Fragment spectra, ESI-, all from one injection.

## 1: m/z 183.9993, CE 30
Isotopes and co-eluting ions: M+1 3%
183.9992;110[precursor]  140.9932;743[C4HN2O4-]  140.0092;960[C4H2N3O3-]  112.9982;249[C3HN2O3-]  97.9872;746[C3NO3-]  97.0032;1000[C3HN2O2-]  61.9870;23
-> Likely formula C5H3N3O5 ([M-H]-, ion C5H2N3O5-). RT = 4.2 min.
Candidates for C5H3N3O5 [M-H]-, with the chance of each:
O=C=NC1(O)C(=O)NC(=O)NC1=O (in silico) 0.07
O=C1NC(=O)C2(N1)OC(=O)NC2=O (in silico) 0.03
something else 0.90

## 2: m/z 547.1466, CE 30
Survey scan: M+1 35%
547.1463;303[precursor]  389.1254;121  341.1034;337  282.0901;80  250.0635;27  235.0594;36  195.0658;338[C10H11O4-]  193.0501;1000[C10H9O4-]  181.0502;32  180.0424;46  178.0263;181[C9H6O4-•]  165.0550;625[C9H9O3-]  157.0134;134[C6H5O5-]  151.0389;49[C8H7O3-]  150.0313;144[C8H6O3-•]  149.0598;126[C9H9O2-]  134.0363;191[C8H6O2-•]  115.0026;277[C4H3O4-]  87.0075;97[C3H3O3-]  85.0283;90[C4H5O2-]  83.0126;29  59.0126;29
-> Likely formula C26H28O13 ([M-H]-, ion C26H27O13-). RT = 4.3 min

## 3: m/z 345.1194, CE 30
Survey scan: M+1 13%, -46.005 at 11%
328.3644;71  299.1141;1000  179.0553;228[C6H11O6-]  175.1765;54  161.0450;59[C6H9O5-]  143.0337;81[C6H7O4-]  119.0492;368[C8H7O-]  119.0339;581[C4H7O4-]  113.0232;320[C5H5O3-]  101.0233;483[C4H5O3-]  89.0232;998[C3H5O3-]  85.0281;54[C4H5O2-]  71.0126;655[C3H3O2-]  59.0126;972[C2H3O2-]
-> C14H20O7, seen as [M+HCOO]-. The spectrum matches Salidroside, OCC1OC(OCCc2ccc(O)cc2)C(O)C(O)C1O (MSI level 2). A positional isomer or stereoisomer could give the same spectrum. RT = 4.4 min

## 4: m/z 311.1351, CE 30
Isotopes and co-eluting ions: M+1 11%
311.1306;325[precursor]  265.1288;1000[C11H21O7-]  221.7483;198  161.0449;311[C6H9O5-]  105.0185;268[C3H5O4-]  101.0233;300[C4H5O3-]  96.9585;186  87.8873;143  71.0125;355[C3H3O2-]  59.0127;284[C2H3O2-]
-> Composition C12H23O9-; not identified further. RT = 4.4 min

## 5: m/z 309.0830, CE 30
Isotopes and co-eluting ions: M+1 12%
309.0833;56[precursor]  249.2432;35  179.0555;501[C6H11O6-]  161.0443;135[C6H9O5-]  143.0336;75[C6H7O4-]  142.1660;32  119.0338;376[C4H7O4-]  117.0182;198[C4H5O4-]  113.0234;297[C5H5O3-]  101.0233;364[C4H5O3-]  89.0232;1000[C3H5O3-]  71.0126;540[C3H3O2-]  66.0137;32  59.0125;960[C2H3O2-]
-> Likely formula C11H18O10 ([M-H]-, ion C11H17O10-). RT = 4.5 min

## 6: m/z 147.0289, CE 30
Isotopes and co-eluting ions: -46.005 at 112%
103.0389;297  102.9475;211  101.0231;289  99.0077;90[C4H3O3-]  87.9243;78  87.0076;53  85.0282;663[C4H5O2-]  75.0075;235[C2H3O3-]  71.0126;260[C3H3O2-]  61.9870;102  59.0126;1000[C2H3O2-]  58.9577;65  57.0333;320[C3H5O-]  52.9305;44
-> Level 3: C5H8O5 | [M-H]- | Ribono-1,4-lactone or isomer | C1(O)C(CO)OC(=O)C1O. RT = 4.7 min

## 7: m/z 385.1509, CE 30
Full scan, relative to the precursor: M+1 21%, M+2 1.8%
385.1506;49[precursor]  265.1074;38  223.0974;476  221.1181;26  205.0505;48  203.1075;93  179.1071;1000[C11H15O2-]  177.1282;22  161.0964;161[C11H13O-]  159.1169;41[C12H15-]  135.1170;176[C10H15-]  133.1012;23  119.0339;27  113.0233;85[C5H5O3-]  101.0232;54[C4H5O3-]  89.0231;48[C3H5O3-]  71.0126;67[C3H3O2-]  59.0126;114[C2H3O2-]
-> Likely formula C18H26O9 ([M-H]-, ion C18H25O9-). RT = 4.8 min

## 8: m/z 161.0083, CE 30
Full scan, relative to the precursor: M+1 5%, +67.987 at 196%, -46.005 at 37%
117.0548;38  117.0183;61[C4H5O4-]  115.0392;27  99.0441;51  89.0233;337[C3H5O3-]  87.0076;74[C3H3O3-]  73.0284;49[C3H5O2-]  71.0126;272[C3H3O2-]  59.0125;1000[C2H3O2-]  58.0050;25
-> Best ion formula, uncertain: C5H5O6-. RT = 5.0 min

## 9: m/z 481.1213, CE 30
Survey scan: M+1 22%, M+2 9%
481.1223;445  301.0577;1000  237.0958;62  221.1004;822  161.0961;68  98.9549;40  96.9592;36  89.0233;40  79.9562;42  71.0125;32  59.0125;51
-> No confident match or formula. RT = 5.4 min

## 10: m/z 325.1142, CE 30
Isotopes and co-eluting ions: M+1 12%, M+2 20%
265.0473;80  245.1389;60  179.0556;583[C6H11O6-]  161.0453;69[C6H9O5-]  143.0336;98[C6H7O4-]  133.0495;632[C5H9O4-]  133.0137;105[C4H5O5-]  119.0339;541[C4H7O4-]  113.0232;402[C5H5O3-]  101.0233;440[C4H5O3-]  96.9588;372  89.0232;991[C3H5O3-]  71.0126;556[C3H3O2-]  59.0125;1000[C2H3O2-]
-> Composition C12H21O10-; not identified further. RT = 5.4 min

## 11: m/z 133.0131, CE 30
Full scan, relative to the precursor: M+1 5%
133.0133;333[precursor]  115.0026;1000[C4H3O4-]  89.0232;76[C3H5O3-]  72.9918;125[C2HO3-]  71.0126;583[C3H3O2-]
-> [M-H]-, C4H6O5, O=C(O)CC(O)C(=O)O, Malic acid [level 2] Regioisomers cannot be ruled out by MS2. RT = 5.4 min

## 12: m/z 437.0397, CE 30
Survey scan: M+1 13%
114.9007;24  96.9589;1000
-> No confident match or formula. RT = 5.4 min

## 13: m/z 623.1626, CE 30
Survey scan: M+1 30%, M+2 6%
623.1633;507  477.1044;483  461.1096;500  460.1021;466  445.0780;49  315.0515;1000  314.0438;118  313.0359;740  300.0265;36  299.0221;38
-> No annotation. RT = 5.8 min

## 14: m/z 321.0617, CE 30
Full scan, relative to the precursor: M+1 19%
223.0855;40  223.0611;938  223.0378;43  194.0992;33  164.0708;27  164.0472;1000[C9H8O3-•]  149.0235;762[C8H5O3-]  147.0443;42[C9H7O2-]  121.0288;49[C7H5O2-]  109.9064;21
-> Likely formula C15H14O8 ([M-H]-, ion C15H13O8-). RT = 5.9 min.
Candidates, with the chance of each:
Sinapoyl malate, COc1cc(C=CC(=O)OC(CC(=O)O)C(=O)O)cc(OC)c1O as [M-H-H2O]- 0.15
COc1cc(C=CC(=O)O)cc(OC)c1OC(=O)C=CC(=O)O as [M-H]- (in silico) 0.15
something else 0.70

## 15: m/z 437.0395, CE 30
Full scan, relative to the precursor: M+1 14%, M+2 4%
96.9589;1000[HO4S-]
-> Composition C15H17O13S-; not identified further. Another ion of the same compound would help confirm this. RT = 6.0 min

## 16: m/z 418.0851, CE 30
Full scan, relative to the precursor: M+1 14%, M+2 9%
418.0851;1000[precursor]  274.9903;30  259.0143;43  213.2684;59  195.0326;42[C6H11O5S-]  176.0745;43[C7H14NO2S-]  135.9697;46[C2H2NO4S-]  96.9589;903[HO4S-]  95.9511;268  79.9561;68  74.9898;327[C2H3OS-]
-> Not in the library, but it fragments like 2-Hydroxy-3-butenyl-glucosinolate (C=CC(O)CC(=NOS(=O)(=O)O)SC1OC(CO)C(O)C(O)C1O) offset by +30.0470 = +C2H6. Ion C13H24NO10S2-, neutral C13H25NO10S2. The link is tentative. RT = 6.1 min

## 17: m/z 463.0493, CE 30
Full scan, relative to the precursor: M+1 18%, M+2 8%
463.0488;185[precursor]  446.0457;27  283.1087;81[C13H19N2O3S-]  96.9589;1000[HO4S-]  95.9511;316  79.9561;30  74.9899;33
-> Likely formula C16H20N2O10S2 ([M-H]-, ion C16H19N2O10S2-). RT = 6.1 min.
Candidates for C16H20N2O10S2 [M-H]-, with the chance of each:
4-Hydroxy-3-indolylmethylglucosinolate, O=S(=O)(O)ON=C(Cc1c[nH]c2cccc(O)c12)SC1OC(CO)C(O)C(O)C1O 0.13
O=S(=O)(O)ON=C(Cc1cc2c(O)cccc2[nH]1)SC1OC(CO)C(O)C(O)C1O 0.05
O=S(=O)(O)ON=C(Cc1cn(O)c2ccccc12)SC1OC(CO)C(O)C(O)C1O 0.03
something else 0.79

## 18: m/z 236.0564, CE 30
236.0565;76[precursor]  192.0660;61[C10H10NO3-]  174.0548;26  142.9977;100[C5H3O5-]  121.0284;30  120.0444;114[C7H6NO-]  115.0026;43[C4H3O4-]  61.9871;1000
-> Composition C11H10NO5-; not identified further. RT = 6.1 min

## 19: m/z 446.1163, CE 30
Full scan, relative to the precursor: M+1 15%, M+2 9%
446.1167;578[precursor]  259.0138;30  96.9589;1000[HO4S-]  95.9511;416  79.9561;125  74.9897;328[C2H3OS-]
-> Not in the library, but it fragments like 7-methylthioheptyl glucosinolate (CSCCCCCCCC(=NOS(=O)(=O)O)SC1OC(CO)C(O)C(O)C1O) offset by -15.9772 = +O -S. Formula C15H29NO10S2, [M-H]-. Treat the relationship as a lead only. RT = 6.2 min

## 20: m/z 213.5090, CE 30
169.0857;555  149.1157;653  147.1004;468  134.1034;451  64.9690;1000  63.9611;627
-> Unknown. RT = 6.3 min

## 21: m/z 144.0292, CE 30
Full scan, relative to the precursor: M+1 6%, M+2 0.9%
144.0311;56  100.0392;40[C4H6NO2-]  100.0029;1000[C3H2NO3-]  72.0078;235[C2H2NO2-]  53.9366;31
-> Likely formula C5H7NO4 ([M-H]-, ion C5H6NO4-). RT = 6.4 min.
Candidates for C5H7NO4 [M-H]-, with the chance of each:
[(2S,3R)-2-methyl-4-oxooxetan-3-yl]carbamic acid, CC1OC(=O)C1NC(=O)O 0.35
5-methyl-2-oxo-1,3-oxazolidine-4-carboxylic acid, CC1OC(=O)NC1C(=O)O 0.28
4-(1-hydroxyethyl)-1,3-oxazolidine-2,5-dione, CC(O)C1NC(=O)OC1=O 0.04
something else 0.33

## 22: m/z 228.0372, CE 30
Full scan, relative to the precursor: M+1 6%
228.0364;63[precursor]  185.0310;267[C5H5N4O4-]  174.0116;73  142.0248;1000[C4H4N3O3-]  140.0092;424[C4H2N3O3-]  130.0219;45  124.9984;20  115.0140;21  114.0297;162[C3H4N3O2-]  113.9903;102  112.9869;56  112.0110;76  100.0108;98  99.0188;132[C3H3N2O2-]  99.0080;65  97.0032;596[C3HN2O2-]  71.0237;91[C2H3N2O-]
-> Best ion formula, uncertain: C6H6N5O5-. RT = 6.5 min

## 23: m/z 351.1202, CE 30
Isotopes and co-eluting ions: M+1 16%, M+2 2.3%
351.1201;318[precursor]  333.1099;44  307.1314;45  292.1076;76  291.0999;35  277.0837;61  234.0779;21  218.1409;22  205.0503;971[C11H9O4-]  190.0266;164  179.0707;588[C10H11O3-]  171.0404;196[C6H7N2O4-]  164.0471;295[C9H8O3-•]  149.0235;36  145.0609;1000[C5H9N2O3-]  128.0343;438[C5H6NO3-]  127.0503;599[C5H7N2O2-]
-> Composition C16H19N2O7-; not identified further. Class: Carboxylic acids and derivatives. RT = 6.6 min

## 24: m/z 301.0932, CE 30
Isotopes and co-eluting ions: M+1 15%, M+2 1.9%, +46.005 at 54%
259.0825;49  175.0242;41[C6H7O6-]  161.0449;64[C6H9O5-]  127.0028;24  113.0234;40[C5H5O3-]  101.0233;68[C4H5O3-]  85.0283;30  73.0282;28  71.0126;64[C3H3O2-]  59.0125;1000[C2H3O2-]
-> Composition C13H17O8-; not identified further. RT = 6.7 min

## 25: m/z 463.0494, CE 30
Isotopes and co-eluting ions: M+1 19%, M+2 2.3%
463.0489;134[precursor]  285.0198;31  267.0085;60  259.0128;22  221.0389;26  169.0401;32  160.0398;29  96.9589;1000[HO4S-]  95.9511;168  79.9561;33  74.9897;126[C2H3OS-]
-> Likely formula C16H20N2O10S2 ([M-H]-, ion C16H19N2O10S2-). RT = 6.7 min.
Candidates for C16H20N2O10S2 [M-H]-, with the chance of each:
4-Hydroxy-3-indolylmethylglucosinolate, O=S(=O)(O)ON=C(Cc1c[nH]c2cccc(O)c12)SC1OC(CO)C(O)C(O)C1O 0.13
O=S(=O)(O)ON=C(Cc1cc2c(O)cccc2[nH]1)SC1OC(CO)C(O)C(O)C1O 0.05
O=S(=O)(O)ON=C(Cc1cn(O)c2ccccc12)SC1OC(CO)C(O)C(O)C1O 0.03
something else 0.79

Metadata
Sample origin: Arabidopsis thaliana
Acquired on: Thermo Q Exactive HF hybrid Orbitrap
This injection: material: plant tissue; method: HILIC amide, negative mode
Project: Arabidopsis Nit1 knockout metabolomics
